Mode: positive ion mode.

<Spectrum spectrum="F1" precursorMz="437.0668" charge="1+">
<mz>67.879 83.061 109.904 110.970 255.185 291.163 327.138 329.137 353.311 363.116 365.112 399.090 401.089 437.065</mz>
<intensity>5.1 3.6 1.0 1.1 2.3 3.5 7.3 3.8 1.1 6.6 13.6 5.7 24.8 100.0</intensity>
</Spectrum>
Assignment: Unknown. Retention 13.0 min.

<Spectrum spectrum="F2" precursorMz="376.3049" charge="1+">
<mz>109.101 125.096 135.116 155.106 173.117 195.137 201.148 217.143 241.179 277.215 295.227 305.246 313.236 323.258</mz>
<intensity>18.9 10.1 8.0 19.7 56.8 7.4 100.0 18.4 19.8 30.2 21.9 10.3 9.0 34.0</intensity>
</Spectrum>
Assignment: Likely formula C20H38O5 ([M+NH4]+, ion C20H42NO5+). Confidence 0.94. Retention 13.0 min.
Peak formulas, by exact mass: 109.101: C8H13+ | 125.096: C8H13O+ | 135.116: C10H15+ | 155.106: C9H15O2+ | 173.117: C9H17O3+ | 201.148: C11H21O3+ | 217.143: C11H21O4+ | 277.215: C18H29O2+ (C2H13NO3 lost) | 295.227: C18H31O3+ (C2H11NO2 lost) | 313.236: C18H33O4+ (C2H9NO lost) | 323.258: C20H35O3+ (2 H2O + NH3 lost)

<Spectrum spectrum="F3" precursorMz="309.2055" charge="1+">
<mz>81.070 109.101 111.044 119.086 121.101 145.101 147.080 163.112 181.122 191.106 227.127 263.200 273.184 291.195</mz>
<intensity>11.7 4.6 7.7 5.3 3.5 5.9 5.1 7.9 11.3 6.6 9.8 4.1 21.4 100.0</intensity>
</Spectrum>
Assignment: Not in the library, but it fragments like 9a-hydroxy-3,4a,5-trimethyl-5,6,7,8,8a,9-hexahydro-4H-benzo[f][1]benzofuran-2-one (CC1=C2CC3(C)C(C)CCCC3CC2(O)OC1=O) offset by +58.0419 = +C3H6O. So [M+H]+ of C18H28O4. Treat the relationship as a lead only. Retention 13.2 min.
Peak formulas, by exact mass: 81.070: C6H9+ | 109.101: C8H13+ | 119.086: C9H11+ | 121.101: C9H13+ | 145.101: C11H13+ | 147.080: C10H11O+ | 163.112: C11H15O+ | 181.122: C11H17O2+ | 191.106: C12H15O2+ | 263.200: C17H27O2+ (CH2O2 lost) | 273.184: C18H25O2+ (2 H2O lost) | 291.195: C18H27O3+ (H2O lost)

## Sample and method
Organism: Solanum asperum
Acquired on: Q Exactive Plus
Preparation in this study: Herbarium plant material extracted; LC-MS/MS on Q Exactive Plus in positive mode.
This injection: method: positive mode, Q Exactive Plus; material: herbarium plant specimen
Dataset: RFA Herbarium Solanum samples 2018
Tags: Solanum, Herbarium
Accession: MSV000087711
